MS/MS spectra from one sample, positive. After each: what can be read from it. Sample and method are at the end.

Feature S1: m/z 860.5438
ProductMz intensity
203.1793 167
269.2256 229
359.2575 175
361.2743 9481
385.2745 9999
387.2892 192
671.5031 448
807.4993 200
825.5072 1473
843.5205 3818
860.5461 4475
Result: Ion formula probably C48H79NO10P+. tR 4.7 min.
Peak formulas, by exact mass: m/z 361.2743 C23H37O3+; m/z 385.2745 C25H37O3+; m/z 825.5072 C48H74O9P+ (loss of H2O + NH3); m/z 843.5205 C48H76O10P+ (loss of NH3); m/z 860.5461 C48H79NO10P+ (precursor)

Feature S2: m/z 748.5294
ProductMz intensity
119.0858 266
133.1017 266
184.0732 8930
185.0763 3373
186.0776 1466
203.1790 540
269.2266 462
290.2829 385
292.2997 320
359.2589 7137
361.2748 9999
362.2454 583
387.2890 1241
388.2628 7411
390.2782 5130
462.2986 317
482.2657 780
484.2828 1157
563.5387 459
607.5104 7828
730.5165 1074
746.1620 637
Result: Ion formula C43H75NO7P+; adduct and structure open. Likely class: Glycerophospholipids. (p = 1.00). tR 6.3 min.
Peak formulas, by exact mass: m/z 184.0732 C5H15NO4P+; m/z 203.1790 C15H23+; m/z 269.2266 C20H29+; m/z 359.2589 C23H35O3+; m/z 361.2748 C23H37O3+; m/z 362.2454 C18H37NO4P+; m/z 387.2890 C25H39O3+; m/z 482.2657 C25H41NO6P+; m/z 484.2828 C25H43NO6P+; m/z 563.5387 C37H71O3+; m/z 607.5104 C41H67O3+; m/z 730.5165 C43H73NO6P+ (loss of H2O)

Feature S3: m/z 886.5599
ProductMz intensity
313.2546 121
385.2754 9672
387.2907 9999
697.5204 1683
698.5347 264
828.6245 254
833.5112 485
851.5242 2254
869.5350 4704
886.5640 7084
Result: Ion formula C50H81NO10P+; adduct and structure open. Likely class: Glycerophospholipids. (p = 0.99). tR 5.0 min.
Peak formulas, by exact mass: m/z 387.2907 C25H39O3+; m/z 697.5204 C47H69O4+; m/z 833.5112 C50H74O8P+ (loss of 2 H2O + NH3); m/z 851.5242 C50H76O9P+ (loss of H2O + NH3); m/z 869.5350 C50H78O10P+ (loss of NH3); m/z 886.5640 C50H81NO10P+ (precursor)

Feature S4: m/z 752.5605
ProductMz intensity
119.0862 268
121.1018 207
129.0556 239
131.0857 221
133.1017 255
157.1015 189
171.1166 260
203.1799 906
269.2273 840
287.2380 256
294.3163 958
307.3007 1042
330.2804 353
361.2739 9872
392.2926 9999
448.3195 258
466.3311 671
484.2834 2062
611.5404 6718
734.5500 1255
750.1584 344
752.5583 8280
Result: [M+H]+ of PE O-38:5, C43H78NO7P. (p = 0.98). tR 7.2 min.
Peak formulas, by exact mass: m/z 203.1799 C15H23+; m/z 269.2273 C20H29+; m/z 294.3163 C20H40N+; m/z 307.3007 C21H39O+; m/z 361.2739 C23H37O3+; m/z 466.3311 C23H49NO6P+; m/z 484.2834 C25H43NO6P+; m/z 611.5404 C41H71O3+; m/z 734.5500 C43H77NO6P+ (loss of H2O); m/z 752.5583 C43H79NO7P+ (precursor)

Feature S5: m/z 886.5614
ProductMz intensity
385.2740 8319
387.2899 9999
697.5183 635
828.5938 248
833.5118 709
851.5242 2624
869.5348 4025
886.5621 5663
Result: Likely formula C50H77O10P ([M+NH4]+, ion C50H81NO10P+). Likely class: Glycerophospholipids. (p = 0.98). tR 4.9 min.
Peak formulas, by exact mass: m/z 385.2740 C25H37O3+; m/z 387.2899 C25H39O3+; m/z 833.5118 C50H74O8P+ (loss of 2 H2O + NH3); m/z 851.5242 C50H76O9P+ (loss of H2O + NH3); m/z 869.5348 C50H78O10P+ (loss of NH3); m/z 886.5621 C50H81NO10P+ (precursor)

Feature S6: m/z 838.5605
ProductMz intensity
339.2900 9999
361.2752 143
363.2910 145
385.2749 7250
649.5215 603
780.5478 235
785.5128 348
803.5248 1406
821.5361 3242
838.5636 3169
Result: Ion formula probably C46H81NO10P+. tR 5.2 min.
Peak formulas, by exact mass: m/z 339.2900 C21H39O3+; m/z 385.2749 C25H37O3+; m/z 803.5248 C46H76O9P+ (loss of H2O + NH3); m/z 821.5361 C46H78O10P+ (loss of NH3); m/z 838.5636 C46H81NO10P+ (precursor)

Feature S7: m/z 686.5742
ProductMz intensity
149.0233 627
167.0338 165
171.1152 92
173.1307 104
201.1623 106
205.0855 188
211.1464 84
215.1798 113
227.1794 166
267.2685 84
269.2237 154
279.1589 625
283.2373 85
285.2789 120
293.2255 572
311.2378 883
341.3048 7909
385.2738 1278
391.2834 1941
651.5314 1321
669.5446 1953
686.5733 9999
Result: Fragments are those of a diacylglycerol. Mass fits DG 18:0_22:6, C43H72O5, as [M+NH4]+. tR 8.0 min.
Peak formulas, by exact mass: m/z 149.0233 C8H5O3+; m/z 279.1589 C16H23O4+; m/z 293.2255 C22H29+; m/z 311.2378 C22H31O+; m/z 341.3048 C21H41O3+; m/z 385.2738 C25H37O3+; m/z 391.2834 C24H39O4+; m/z 651.5314 C43H71O4+ (loss of H2O + NH3); m/z 669.5446 C43H73O5+ (loss of NH3); m/z 686.5733 C43H76NO5+ (precursor)

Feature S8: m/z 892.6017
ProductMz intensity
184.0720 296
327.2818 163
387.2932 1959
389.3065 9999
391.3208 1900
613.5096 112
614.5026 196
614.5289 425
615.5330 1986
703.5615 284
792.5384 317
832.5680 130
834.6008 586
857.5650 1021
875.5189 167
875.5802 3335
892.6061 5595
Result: Not annotated. tR 5.7 min.

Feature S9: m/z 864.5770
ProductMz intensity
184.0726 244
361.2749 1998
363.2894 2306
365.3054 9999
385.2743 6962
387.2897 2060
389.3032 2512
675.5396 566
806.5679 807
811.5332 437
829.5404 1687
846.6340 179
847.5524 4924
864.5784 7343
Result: Ion formula probably C48H83NO10P+. tR 5.3 min.
Peak formulas, by exact mass: m/z 361.2749 C23H37O3+; m/z 363.2894 C23H39O3+; m/z 365.3054 C23H41O3+; m/z 385.2743 C25H37O3+; m/z 387.2897 C25H39O3+; m/z 389.3032 C25H41O3+; m/z 806.5679 C46H81NO8P+ (loss of C2H2O2); m/z 829.5404 C48H78O9P+ (loss of H2O + NH3); m/z 864.5784 C48H83NO10P+ (precursor)

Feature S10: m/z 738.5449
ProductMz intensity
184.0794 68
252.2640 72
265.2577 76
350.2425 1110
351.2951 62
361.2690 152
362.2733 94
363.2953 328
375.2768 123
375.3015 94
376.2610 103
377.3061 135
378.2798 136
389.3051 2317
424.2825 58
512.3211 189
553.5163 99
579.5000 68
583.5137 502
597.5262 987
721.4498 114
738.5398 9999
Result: Ion formula C42H77NO7P+; adduct and structure open. Likely class: Glycerophospholipids. (p = 0.97). tR 6.7 min.
Peak formulas, by exact mass: m/z 375.3015 C21H44O3P+; m/z 376.2610 C19H39NO4P+; m/z 377.3061 C24H41O3+; m/z 378.2798 C26H36NO+; m/z 389.3051 C25H41O3+; m/z 553.5163 C35H69O4+; m/z 597.5262 C40H69O3+; m/z 738.5398 C42H77NO7P+ (precursor)

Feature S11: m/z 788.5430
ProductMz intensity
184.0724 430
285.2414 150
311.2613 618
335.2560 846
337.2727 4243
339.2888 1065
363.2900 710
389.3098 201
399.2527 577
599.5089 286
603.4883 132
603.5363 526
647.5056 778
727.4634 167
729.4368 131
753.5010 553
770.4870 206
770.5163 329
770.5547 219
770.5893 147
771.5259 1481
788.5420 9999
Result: Likely formula C42H75O10P ([M+NH4]+, ion C42H79NO10P+). Likely class: Glycerophospholipids. (p = 0.94). tR 4.9 min.
Peak formulas, by exact mass: m/z 184.0724 C5H15NO4P+; m/z 311.2613 C22H33N+•; m/z 335.2560 C21H35O3+; m/z 337.2727 C21H37O3+; m/z 339.2888 C21H39O3+; m/z 363.2900 C23H39O3+; m/z 399.2527 C25H35O4+; m/z 603.5363 C39H71O4+; m/z 788.5420 C42H79NO10P+ (precursor)

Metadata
Species: Mus musculus
Study design: Macrophages from wild type and RAGE knockout mice were left untreated or exposed to BSA control, palmitate plus oleate, or conditioned media from adipocytes treated with BSA or palmitate plus oleate. The study examines how fatty acids and genotype affect macrophage lipid levels, with 4 replicates per group.
Method: QTOF positive mode
Genotype: wild type
Material: macrophages
Project: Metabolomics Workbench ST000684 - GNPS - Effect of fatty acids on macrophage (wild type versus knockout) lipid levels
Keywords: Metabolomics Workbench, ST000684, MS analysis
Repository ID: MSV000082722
